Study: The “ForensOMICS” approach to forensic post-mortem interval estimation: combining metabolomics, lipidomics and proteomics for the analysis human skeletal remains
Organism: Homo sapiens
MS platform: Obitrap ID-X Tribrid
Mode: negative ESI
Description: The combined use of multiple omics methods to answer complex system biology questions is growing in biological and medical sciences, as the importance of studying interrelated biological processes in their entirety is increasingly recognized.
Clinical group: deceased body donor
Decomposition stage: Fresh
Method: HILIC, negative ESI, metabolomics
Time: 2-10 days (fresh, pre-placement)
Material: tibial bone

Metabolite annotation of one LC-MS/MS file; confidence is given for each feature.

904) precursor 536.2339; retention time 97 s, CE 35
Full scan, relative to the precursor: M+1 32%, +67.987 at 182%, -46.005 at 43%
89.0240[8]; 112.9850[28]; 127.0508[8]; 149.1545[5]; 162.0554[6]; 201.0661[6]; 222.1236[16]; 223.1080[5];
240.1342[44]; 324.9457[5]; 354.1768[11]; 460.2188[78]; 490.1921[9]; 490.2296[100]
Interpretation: The ion is C24H34N5O9-. Likely class: Polypeptides. Estimated probability 1.00.

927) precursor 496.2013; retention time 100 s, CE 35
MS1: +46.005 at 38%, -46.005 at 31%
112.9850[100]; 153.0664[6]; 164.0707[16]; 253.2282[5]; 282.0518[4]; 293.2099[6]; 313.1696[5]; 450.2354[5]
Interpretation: Not annotated.

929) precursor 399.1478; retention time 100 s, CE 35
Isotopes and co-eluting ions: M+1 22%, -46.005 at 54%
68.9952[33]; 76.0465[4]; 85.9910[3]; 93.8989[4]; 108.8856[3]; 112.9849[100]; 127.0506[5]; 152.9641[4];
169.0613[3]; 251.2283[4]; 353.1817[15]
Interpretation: Unknown.

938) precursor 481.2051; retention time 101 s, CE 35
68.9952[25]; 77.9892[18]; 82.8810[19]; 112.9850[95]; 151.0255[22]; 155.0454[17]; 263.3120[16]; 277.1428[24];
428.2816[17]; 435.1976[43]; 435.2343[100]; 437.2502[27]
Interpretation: Unknown.

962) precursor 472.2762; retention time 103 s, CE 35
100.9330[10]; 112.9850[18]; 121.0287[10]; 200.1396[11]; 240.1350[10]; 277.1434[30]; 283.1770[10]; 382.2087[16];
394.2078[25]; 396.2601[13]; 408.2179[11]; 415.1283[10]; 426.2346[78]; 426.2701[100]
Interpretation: The ion is C21H38N5O7-. Estimated probability 0.94.

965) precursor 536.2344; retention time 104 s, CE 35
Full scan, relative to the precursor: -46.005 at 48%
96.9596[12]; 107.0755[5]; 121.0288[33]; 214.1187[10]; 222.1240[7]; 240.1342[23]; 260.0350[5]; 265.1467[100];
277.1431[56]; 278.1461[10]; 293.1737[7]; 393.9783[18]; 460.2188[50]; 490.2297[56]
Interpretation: The ion is C24H34N5O9-. Estimated probability 0.96.

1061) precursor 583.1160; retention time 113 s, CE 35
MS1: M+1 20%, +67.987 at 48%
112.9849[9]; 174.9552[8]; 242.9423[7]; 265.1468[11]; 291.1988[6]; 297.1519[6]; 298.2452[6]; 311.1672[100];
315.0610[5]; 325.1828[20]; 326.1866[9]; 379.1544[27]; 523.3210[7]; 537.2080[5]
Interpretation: Unassigned.

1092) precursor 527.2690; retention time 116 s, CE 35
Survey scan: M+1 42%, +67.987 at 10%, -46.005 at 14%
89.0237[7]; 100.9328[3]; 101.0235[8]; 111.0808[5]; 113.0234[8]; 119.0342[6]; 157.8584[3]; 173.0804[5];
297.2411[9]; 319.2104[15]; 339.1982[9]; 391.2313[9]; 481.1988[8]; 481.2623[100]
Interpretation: The ion is C23H43O13-. Estimated probability 0.99.

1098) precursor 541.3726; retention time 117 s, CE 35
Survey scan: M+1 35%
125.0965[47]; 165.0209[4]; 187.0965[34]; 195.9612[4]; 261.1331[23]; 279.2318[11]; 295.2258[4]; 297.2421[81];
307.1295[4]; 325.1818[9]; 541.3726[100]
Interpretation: The ion is C30H53O8-. Estimated probability 1.00.

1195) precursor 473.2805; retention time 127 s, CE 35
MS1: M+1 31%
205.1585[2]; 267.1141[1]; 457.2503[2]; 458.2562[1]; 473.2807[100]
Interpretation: The ion is C28H42O4P-. Estimated probability 0.99.

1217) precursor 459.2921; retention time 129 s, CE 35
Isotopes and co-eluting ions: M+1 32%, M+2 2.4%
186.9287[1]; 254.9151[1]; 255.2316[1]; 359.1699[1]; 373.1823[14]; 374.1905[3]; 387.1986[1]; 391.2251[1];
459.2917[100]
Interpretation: C28H43O3S-; most likely C28H44O3S as [M-H]-. No structure assigned. Estimated probability 0.93.

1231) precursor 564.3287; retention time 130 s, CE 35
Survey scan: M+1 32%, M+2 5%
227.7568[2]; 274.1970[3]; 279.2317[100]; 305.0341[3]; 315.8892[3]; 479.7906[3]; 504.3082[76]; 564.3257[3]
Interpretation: lysophosphatidylcholine; LPC 18:2; C26H50NO7P; [M+HCOO]-.

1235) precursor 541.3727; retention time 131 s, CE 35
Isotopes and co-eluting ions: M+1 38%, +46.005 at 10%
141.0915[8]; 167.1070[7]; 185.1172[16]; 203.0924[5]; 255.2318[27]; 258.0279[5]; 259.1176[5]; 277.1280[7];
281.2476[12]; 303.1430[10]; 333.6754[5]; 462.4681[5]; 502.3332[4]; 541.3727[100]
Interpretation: The ion is C30H53O8-. Estimated probability 0.99.

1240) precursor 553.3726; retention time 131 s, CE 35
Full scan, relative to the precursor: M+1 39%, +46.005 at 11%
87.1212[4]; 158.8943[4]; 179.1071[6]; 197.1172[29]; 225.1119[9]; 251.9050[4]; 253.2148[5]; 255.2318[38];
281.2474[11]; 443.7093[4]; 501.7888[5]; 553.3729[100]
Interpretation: Ion formula probably C31H53O8-. Estimated probability 0.53.

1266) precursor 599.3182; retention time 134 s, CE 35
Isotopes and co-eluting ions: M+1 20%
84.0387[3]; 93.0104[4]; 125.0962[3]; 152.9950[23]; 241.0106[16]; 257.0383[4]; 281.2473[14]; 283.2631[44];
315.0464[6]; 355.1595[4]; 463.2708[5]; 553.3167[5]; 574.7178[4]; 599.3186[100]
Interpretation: Fragments are those of a lysophosphatidylinositol. Mass fits LPI 18:0, C27H53O12P, as [M-H]-.

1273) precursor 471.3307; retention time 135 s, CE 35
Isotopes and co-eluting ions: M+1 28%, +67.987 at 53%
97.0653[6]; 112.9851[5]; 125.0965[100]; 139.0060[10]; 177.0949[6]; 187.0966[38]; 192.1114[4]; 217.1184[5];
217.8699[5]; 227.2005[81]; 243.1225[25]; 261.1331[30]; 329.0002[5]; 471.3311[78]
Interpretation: The ion is C26H47O7-. Likely class: Glycerolipids. Estimated probability 0.99.

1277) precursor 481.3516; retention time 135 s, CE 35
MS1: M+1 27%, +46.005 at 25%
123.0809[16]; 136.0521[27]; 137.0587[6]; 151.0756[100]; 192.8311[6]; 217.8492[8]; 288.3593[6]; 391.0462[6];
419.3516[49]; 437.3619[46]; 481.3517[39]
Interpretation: C28H49O6-; most likely C28H50O6 as [M-H]-. No structure assigned. Estimated probability 0.73.

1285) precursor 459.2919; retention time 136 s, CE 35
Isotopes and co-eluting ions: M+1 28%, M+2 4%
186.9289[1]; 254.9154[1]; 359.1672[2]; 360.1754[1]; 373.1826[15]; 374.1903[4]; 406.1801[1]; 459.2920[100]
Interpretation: C28H43O3S-; most likely C28H44O3S as [M-H]-. No structure assigned. Estimated probability 0.93.

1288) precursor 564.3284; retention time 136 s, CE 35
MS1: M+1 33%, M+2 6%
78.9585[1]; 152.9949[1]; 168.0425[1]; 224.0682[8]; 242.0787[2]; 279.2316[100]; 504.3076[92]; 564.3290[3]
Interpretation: [M+HCOO]- of LPC 18:2, C26H50NO7P (rule-based lipid annotation).

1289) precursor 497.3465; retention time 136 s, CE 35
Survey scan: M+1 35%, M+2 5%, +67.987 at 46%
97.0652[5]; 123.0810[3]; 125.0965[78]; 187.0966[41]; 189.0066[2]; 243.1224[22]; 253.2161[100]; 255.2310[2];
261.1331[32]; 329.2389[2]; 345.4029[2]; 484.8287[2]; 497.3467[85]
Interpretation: The ion is C28H49O7-. Likely class: Glycerolipids. Estimated probability 0.99.

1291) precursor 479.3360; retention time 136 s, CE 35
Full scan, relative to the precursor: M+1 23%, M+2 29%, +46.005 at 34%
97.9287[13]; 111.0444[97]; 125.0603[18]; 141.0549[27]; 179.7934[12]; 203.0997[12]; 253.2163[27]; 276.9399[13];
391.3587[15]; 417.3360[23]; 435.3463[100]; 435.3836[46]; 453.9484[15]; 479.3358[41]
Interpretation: The ion is C28H47O6-. Estimated probability 1.00.

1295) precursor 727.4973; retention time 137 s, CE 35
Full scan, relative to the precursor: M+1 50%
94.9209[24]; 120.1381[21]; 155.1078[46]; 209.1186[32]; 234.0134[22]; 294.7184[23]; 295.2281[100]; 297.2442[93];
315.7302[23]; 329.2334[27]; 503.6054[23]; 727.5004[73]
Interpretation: No annotation.

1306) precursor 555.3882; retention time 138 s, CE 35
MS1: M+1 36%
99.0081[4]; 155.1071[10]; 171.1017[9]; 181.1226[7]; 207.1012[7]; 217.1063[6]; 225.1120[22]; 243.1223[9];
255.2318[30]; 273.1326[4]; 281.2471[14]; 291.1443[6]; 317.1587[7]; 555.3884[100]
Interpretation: The ion is C31H55O8-. Estimated probability 0.99.

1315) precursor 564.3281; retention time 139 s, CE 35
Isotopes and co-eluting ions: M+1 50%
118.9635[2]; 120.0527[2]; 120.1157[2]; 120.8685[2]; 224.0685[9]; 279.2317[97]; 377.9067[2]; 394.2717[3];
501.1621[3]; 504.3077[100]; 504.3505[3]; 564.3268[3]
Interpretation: Fragments are those of a lysophosphatidylcholine. Mass fits LPC 18:2, C26H50NO7P, as [M+HCOO]-.

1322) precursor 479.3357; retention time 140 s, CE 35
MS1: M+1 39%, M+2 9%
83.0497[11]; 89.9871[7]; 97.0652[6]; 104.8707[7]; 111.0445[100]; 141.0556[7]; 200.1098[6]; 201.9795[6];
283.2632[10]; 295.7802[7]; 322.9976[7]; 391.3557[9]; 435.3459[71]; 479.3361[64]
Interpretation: The ion is C28H47O6-. Estimated probability 1.00.

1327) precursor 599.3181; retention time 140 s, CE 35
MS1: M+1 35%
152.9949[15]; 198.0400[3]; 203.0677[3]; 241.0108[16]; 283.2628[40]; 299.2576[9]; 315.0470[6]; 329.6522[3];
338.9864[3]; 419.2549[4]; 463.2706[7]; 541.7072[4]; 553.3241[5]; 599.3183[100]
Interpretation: Level 3: LPI 18:0 | C27H53O12P | [M-H]-.

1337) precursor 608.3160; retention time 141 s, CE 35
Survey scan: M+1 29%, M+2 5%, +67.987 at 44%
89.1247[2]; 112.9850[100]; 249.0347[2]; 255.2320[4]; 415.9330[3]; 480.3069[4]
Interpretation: The ion is C26H52NNaO11P-. This ion alone may not settle the call. Estimated probability 0.96.

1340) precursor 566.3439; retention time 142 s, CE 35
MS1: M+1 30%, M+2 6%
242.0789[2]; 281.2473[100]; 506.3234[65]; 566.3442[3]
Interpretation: C27H53NO9P-; most likely C26H52NO7P as [M+HCOO]-. No structure assigned. Likely class: Glycerophospholipids. Estimated probability 0.99.

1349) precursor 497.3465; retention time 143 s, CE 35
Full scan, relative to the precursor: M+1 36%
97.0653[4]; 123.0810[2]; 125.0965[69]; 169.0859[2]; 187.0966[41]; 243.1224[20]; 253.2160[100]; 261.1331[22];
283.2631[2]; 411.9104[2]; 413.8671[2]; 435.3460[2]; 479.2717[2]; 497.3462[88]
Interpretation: The ion is C28H49O7-. Estimated probability 0.99.

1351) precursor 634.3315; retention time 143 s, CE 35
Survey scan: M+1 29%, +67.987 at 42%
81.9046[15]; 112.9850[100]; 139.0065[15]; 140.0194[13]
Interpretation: The ion is C28H54NNaO11P-. This ion alone may not settle the call. Estimated probability 0.98.

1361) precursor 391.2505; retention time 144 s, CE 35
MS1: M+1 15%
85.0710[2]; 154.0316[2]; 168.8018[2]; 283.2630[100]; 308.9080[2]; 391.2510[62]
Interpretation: Ion formula probably C20H39O5S-. Estimated probability 0.54.
Ranked candidates for C20H40O5S [M-H]-: 2-octadecanoyloxyethanesulfonic acid, CCCCCCCCCCCCCCCCCC(=O)OCCS(=O)(=O)O: 24%; 1-hydroxyethylsulfonyl octadecanoate, CCCCCCCCCCCCCCCCCC(=O)OS(=O)(=O)C(C)O: 4%; not listed: 72%

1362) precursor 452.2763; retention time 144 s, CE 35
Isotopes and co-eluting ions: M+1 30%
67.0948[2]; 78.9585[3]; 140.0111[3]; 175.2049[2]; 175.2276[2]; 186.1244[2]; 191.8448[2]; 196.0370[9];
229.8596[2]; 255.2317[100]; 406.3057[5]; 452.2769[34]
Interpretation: Lipid: LPE 16:0 (C21H44NO7P, [M-H]-). Branching and the place of the chain on the backbone are not determined.

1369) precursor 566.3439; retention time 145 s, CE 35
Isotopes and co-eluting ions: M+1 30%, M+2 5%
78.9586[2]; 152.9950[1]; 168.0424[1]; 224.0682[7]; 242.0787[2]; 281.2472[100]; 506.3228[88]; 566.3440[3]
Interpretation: LPC 18:1, C26H52NO7P, [M+HCOO]-; lysophosphatidylcholine by its class-specific fragments. Double-bond position and branching are not determined.
